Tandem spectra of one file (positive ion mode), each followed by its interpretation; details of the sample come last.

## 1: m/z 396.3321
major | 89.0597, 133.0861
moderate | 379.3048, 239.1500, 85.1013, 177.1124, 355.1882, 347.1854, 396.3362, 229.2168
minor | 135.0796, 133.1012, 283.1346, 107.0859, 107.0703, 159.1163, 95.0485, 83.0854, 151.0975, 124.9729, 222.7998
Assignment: Likely formula C20H42O6 ([M+NH4]+, ion C20H46NO6+). Likely class: Organooxygen compounds. (p = 0.94). Retention 10.4 min.
Assigned peaks: m/z 396.3362 precursor; m/z 379.3048 C20H43O6+; m/z 239.1500 C10H23O6+; m/z 177.1124 C8H17O4+; m/z 159.1163 C12H15+; m/z 151.0975 C6H15O4+; m/z 135.0796 C9H11O+; m/z 133.1012 C10H13+; m/z 133.0861 C6H13O3+; m/z 107.0859 C8H11+; m/z 107.0703 C4H11O3+; m/z 95.0485 C6H7O+; m/z 89.0597 C4H9O2+; m/z 85.1013 C6H13+; m/z 83.0854 C6H11+
Candidates for C20H42O6 [M+NH4]+, with the chance of each: 2-[2-[2-[2-(2-decoxyethoxy)ethoxy]ethoxy]ethoxy]ethanol, CCCCCCCCCCOCCOCCOCCOCCOCCO: 0.52; CCCCC(C)CCCCOCCOCCOCCOCCOCCO: 0.06; CCCCCCC(C)CCOCCOCCOCCOCCOCCO: 0.05; CC(C)CCCCCCCOCCOCCOCCOCCOCCO: 0.04; CCCCCC(C)CCCOCCOCCOCCOCCOCCO: 0.04; none of these: 0.29

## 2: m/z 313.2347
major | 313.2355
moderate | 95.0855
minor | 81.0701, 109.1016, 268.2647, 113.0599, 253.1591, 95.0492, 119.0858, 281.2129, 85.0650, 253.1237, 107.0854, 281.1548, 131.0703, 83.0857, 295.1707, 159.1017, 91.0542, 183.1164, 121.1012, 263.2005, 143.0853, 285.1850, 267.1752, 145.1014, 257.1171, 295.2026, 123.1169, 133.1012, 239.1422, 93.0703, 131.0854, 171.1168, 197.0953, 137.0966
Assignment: Likely formula C16H34O4 ([M+Na]+, ion C16H34NaO4+). Likely class: Organooxygen compounds. This ion alone may not settle the call. (p = 0.93). Retention 10.4 min.
Assigned peaks: m/z 313.2355 precursor; m/z 159.1017 C8H15O3+; m/z 137.0966 C9H13O+; m/z 133.1012 C10H13+; m/z 131.0703 C6H11O3+; m/z 123.1169 C9H15+; m/z 121.1012 C9H13+; m/z 119.0858 C9H11+; m/z 113.0599 C6H9O2+; m/z 109.1016 C8H13+; m/z 107.0854 C8H11+; m/z 95.0855 C7H11+; m/z 95.0492 C6H7O+; m/z 93.0703 C7H9+; m/z 91.0542 C7H7+; m/z 85.0650 C5H9O+; m/z 83.0857 C6H11+; m/z 81.0701 C6H9+

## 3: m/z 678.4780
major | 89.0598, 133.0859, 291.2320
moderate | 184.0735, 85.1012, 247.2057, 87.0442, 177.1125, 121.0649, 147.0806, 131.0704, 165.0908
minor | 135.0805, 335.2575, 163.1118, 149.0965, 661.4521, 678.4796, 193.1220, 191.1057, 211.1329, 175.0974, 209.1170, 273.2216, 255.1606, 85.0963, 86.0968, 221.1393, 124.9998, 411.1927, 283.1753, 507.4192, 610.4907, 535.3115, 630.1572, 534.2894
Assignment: Level 3: related to the [M+NH4]+ ion of Nonoxynol-9, CCCCCCCCCc1ccc(OCCOCCOCCOCCOCCOCCOCCOCCOCCO)cc1, with +C2H4O (+44.0262 Da). Formula C35H64O11, [M+NH4]+. Treat the relationship as a lead only. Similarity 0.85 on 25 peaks. Retention 10.7 min.
Assigned peaks: m/z 678.4796 precursor; m/z 661.4521 C35H65O11+; m/z 535.3115 C26H47O11+; m/z 335.2575 C21H35O3+; m/z 291.2320 C19H31O2+; m/z 273.2216 C19H29O+; m/z 247.2057 C17H27O+; m/z 221.1393 C10H21O5+; m/z 211.1329 C12H19O3+; m/z 209.1170 C12H17O3+; m/z 193.1220 C12H17O2+; m/z 177.1125 C8H17O4+; m/z 175.0974 C8H15O4+; m/z 165.0908 C10H13O2+; m/z 163.1118 C11H15O+; m/z 149.0965 C10H13O+; m/z 147.0806 C10H11O+; m/z 135.0805 C9H11O+; m/z 133.0859 C6H13O3+; m/z 131.0704 C6H11O3+; m/z 121.0649 C8H9O+; m/z 89.0598 C4H9O2+; m/z 87.0442 C4H7O2+; m/z 85.1012 C6H13+

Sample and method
Source given for the study: environmental samples
Acquired on: Q Exactive
Method: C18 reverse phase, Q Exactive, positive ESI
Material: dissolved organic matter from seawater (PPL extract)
Extract: solid phase extraction (PPL), methanol
Study: Lab ETNP 2017 and 2018
